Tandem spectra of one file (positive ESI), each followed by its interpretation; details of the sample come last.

{"spectrum": "S1", "charge_state": "1+", "precursor_mz": 294.2063, "peaks": [[161.0950,999,"C11H13O+"],[221.1163,598,"C13H17O3+ (C4H11N lost)"],[294.2054,521,"C17H28NO3+ (precursor)"],[277.1790,512,"C17H25O3+ (NH3 lost)"],[203.1045,500],[175.1090,116],[277.2299,98],[259.1126,95],[238.1449,83],[157.0489,69],[133.0997,62],[126.0533,61],[165.0550,58,"C9H9O3+"],[277.1287,57]]}
Assignment: The ion is C17H28NO3+. This ion alone may not settle the call. Eluted at 1.0 min.

{"spectrum": "S2", "charge_state": "1+", "precursor_mz": 502.3730, "peaks": [[502.3726,999,"C27H52NO7+ (precursor)"],[485.3467,487,"C27H49O7+ (NH3 lost)"],[359.2055,168,"C18H31O7+"],[291.2319,72],[133.0856,44],[335.2583,30],[165.0906,29,"C10H13O2+"],[247.2056,29,"C17H27O+"],[121.0649,25,"C8H9O+"],[209.1184,23],[177.1109,22],[271.1558,19],[89.0611,18],[315.1802,14]]}
Assignment: C27H52NO7+; most likely C27H48O7 as [M+NH4]+. No structure assigned. Eluted at 1.5 min.
Possible structures for C27H48O7 [M+NH4]+ (probability): 0.13 CCCCCCC(C)(C)c1ccc(OCCOCCOCCOCCOCCOCCO)cc1; 0.12 CCCCCCCCCc1ccc(OCCOCCOCCOCCOCCOCCO)cc1; 0.75 something else

{"spectrum": "S3", "charge_state": "1+", "precursor_mz": 188.1276, "peaks": [[153.0909,999,"C9H13O2+ (H2O + NH3 lost)"],[156.1017,996,"C8H14NO2+ (CH4O lost)"],[188.1271,945,"C9H18NO3+ (precursor)"],[171.1008,921,"C9H15O3+ (NH3 lost)"],[128.1066,757,"C7H14NO+ (C2H4O2 lost)"],[135.0785,472],[72.0459,406],[170.1166,300,"C9H16NO2+ (H2O lost)"],[125.0943,226],[93.0704,202,"C7H9+ (C2H9NO3 lost)"],[107.0861,195,"C8H11+ (CH7NO3 lost)"],[79.0558,155],[171.0613,123],[142.1218,119,"C8H16NO+ (CH2O2 lost)"]]}
Assignment: The ion is C9H18NO3+. Eluted at 2.3 min.

{"spectrum": "S4", "charge_state": "1+", "precursor_mz": 269.2113, "peaks": [[269.2098,999,"C16H29O3+ (precursor)"],[251.2009,638,"C16H27O2+ (H2O lost)"],[215.1774,143],[233.1921,116],[223.2058,111,"C15H27O+ (CH2O2 lost)"],[252.1869,95],[252.1613,81],[252.1339,68],[210.1623,67],[187.1473,62,"C14H19+ (C2H10O3 lost)"],[251.1453,61],[59.0596,60],[227.1184,58],[139.0786,57]]}
Assignment: The ion is C16H29O3+. Eluted at 2.5 min.

{"spectrum": "S5", "charge_state": "1+", "precursor_mz": 482.4572, "peaks": [[464.4450,999,"C30H58NO2+ (H2O lost)"],[264.2673,862,"C18H34N+"],[482.4543,245,"C30H60NO3+ (precursor)"],[283.1741,192],[465.3778,181],[446.4343,99,"C30H56NO+ (2 H2O lost)"],[282.2785,96,"C18H36NO+"],[441.2932,89],[252.2661,86],[434.4319,41],[133.0845,40],[89.0605,32],[88.1137,26],[177.1120,22]]}
Assignment: Level 3: Cer 18:1;O2/12:0 | C30H59NO3 | [M+H]+. Double-bond positions are not determined. Eluted at 5.5 min.

{"spectrum": "S6", "charge_state": "1+", "precursor_mz": 444.4043, "peaks": [[427.3775,999,"C26H51O4+ (NH3 lost)"],[185.1169,820,"C10H17O3+"],[444.4019,270,"C26H54NO4+ (precursor)"],[315.2516,163,"C18H35O4+"],[139.1115,118,"C9H15O+"],[297.2430,99],[427.3035,72],[203.1270,58,"C10H19O4+"],[121.1011,52,"C9H13+"],[315.1764,26],[132.1389,23],[71.0885,23]]}
Assignment: The ion is C26H54NO4+. Eluted at 5.5 min.

{"spectrum": "S7", "charge_state": "1+", "precursor_mz": 739.5706, "peaks": [[739.5701,999,"C40H81N2NaO6P+ (precursor)"],[680.4988,329,"C37H72NNaO6P+ (C3H9N lost)"],[556.5064,171],[737.2025,8]]}
Assignment: C40H81N2NaO6P+; most likely C40H81N2O6P as [M+Na]+. No structure assigned. Eluted at 6.1 min.

{"spectrum": "S8", "charge_state": "1+", "precursor_mz": 566.5505, "peaks": [[548.5421,999,"C36H70NO2+ (H2O lost)"],[264.2673,351,"C18H34N+"],[566.5533,306,"C36H72NO3+ (precursor)"],[278.2843,98],[530.5310,74,"C36H68NO+ (2 H2O lost)"],[282.2835,68],[549.4829,65],[88.1118,35],[518.5294,35,"C35H68NO+ (CH4O2 lost)"],[241.1136,32],[391.2816,27],[195.1046,24]]}
Assignment: C36H71NO3, [M+H]+: Cer 18:1;O2/18:0 or an isomer (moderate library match). Eluted at 7.4 min.

{"spectrum": "S9", "charge_state": "1+", "precursor_mz": 614.5748, "peaks": [[579.5335,999,"C37H71O4+ (H2O + NH3 lost)"],[327.2892,761,"C20H39O3+"],[614.5715,457,"C37H76NO5+ (precursor)"],[341.3047,121,"C21H41O3+"],[313.2734,114,"C19H37O3+"],[597.5441,72,"C37H73O5+ (NH3 lost)"]]}
Assignment: Level 3: DG 17:0_17:0 | C37H72O5 | [M+NH4]+. Branching and the place of the chain on the backbone are not determined. Eluted at 8.3 min.

{"spectrum": "S10", "charge_state": "1+", "precursor_mz": 645.5988, "peaks": [[645.5933,999,"C39H82O4P+ (precursor)"],[463.3909,215,"C26H56O4P+"],[281.1869,152,"C13H30O4P+"],[183.2103,100,"C13H27+"],[98.9847,93,"H4O4P+"],[610.5721,23],[85.1026,20],[71.0883,20],[57.0729,18],[127.1474,18,"C9H19+"],[99.1172,16,"C7H15+"],[113.1313,15,"C8H17+"],[141.1681,7],[459.2996,7]]}
Assignment: C39H82O4P+; most likely C39H81O4P as [M+H]+. No structure assigned. Eluted at 9.1 min.
Possible structures for C39H81O4P [M+H]+ (probability): 0.13 tritridecyl phosphate, CCCCCCCCCCCCCOP(=O)(OCCCCCCCCCCCCC)OCCCCCCCCCCCCC; 0.11 tris(11-methyldodecyl) phosphate, CC(C)CCCCCCCCCCOP(=O)(OCCCCCCCCCCC(C)C)OCCCCCCCCCCC(C)C; 0.11 tris(10,10-dimethylundecyl) phosphate, CC(C)(C)CCCCCCCCCOP(=O)(OCCCCCCCCCC(C)(C)C)OCCCCCCCCCC(C)(C)C; 0.04 tris(2,3,3-trimethyldecan-2-yl) phosphate, CCCCCCCC(C)(C)C(C)(C)OP(=O)(OC(C)(C)C(C)(C)CCCCCCC)OC(C)(C)C(C)(C)CCCCCCC; 0.61 something else

{"spectrum": "S11", "charge_state": "1+", "precursor_mz": 880.8323, "peaks": [[880.8336,999,"C55H110NO6+ (precursor)"],[593.5511,612,"C38H73O4+"],[579.5355,366,"C37H71O4+"],[607.5671,38,"C39H75O4+"]]}
Assignment: C55H110NO6+; most likely C55H106O6 as [M+NH4]+. No structure assigned. Eluted at 10.9 min.

{"spectrum": "S12", "charge_state": "1+", "precursor_mz": 269.2114, "peaks": [[269.2100,999,"C16H29O3+ (precursor)"],[251.2007,440,"C16H27O2+ (H2O lost)"],[252.1897,83],[233.1899,67,"C16H25O+ (2 H2O lost)"],[215.1801,62,"C16H23+ (3 H2O lost)"],[186.9956,55],[143.1548,55],[251.9708,46],[252.1574,45],[223.2032,40],[81.0711,39],[121.1015,39,"C9H13+"],[59.0649,37],[149.0950,35]]}
Assignment: The ion is C16H29O3+. Eluted at 17.8 min.

{"spectrum": "S13", "charge_state": "1+", "precursor_mz": 188.1281, "peaks": [[188.1275,999,"C9H18NO3+ (precursor)"],[156.1012,975,"C8H14NO2+ (CH4O lost)"],[153.0903,903,"C9H13O2+ (H2O + NH3 lost)"],[171.1032,883],[128.1073,599,"C7H14NO+ (C2H4O2 lost)"],[135.0805,392,"C9H11O+ (2 H2O + NH3 lost)"],[72.0463,356],[170.1184,352],[79.0568,251],[107.0854,248,"C8H11+ (CH7NO3 lost)"],[125.0953,240,"C8H13O+ (CH5NO2 lost)"],[171.1416,174],[91.0584,129],[55.0573,113]]}
Assignment: The ion is C9H18NO3+. Eluted at 18.5 min.

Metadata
This injection: run type: standard; material: standard lipid mix
Study: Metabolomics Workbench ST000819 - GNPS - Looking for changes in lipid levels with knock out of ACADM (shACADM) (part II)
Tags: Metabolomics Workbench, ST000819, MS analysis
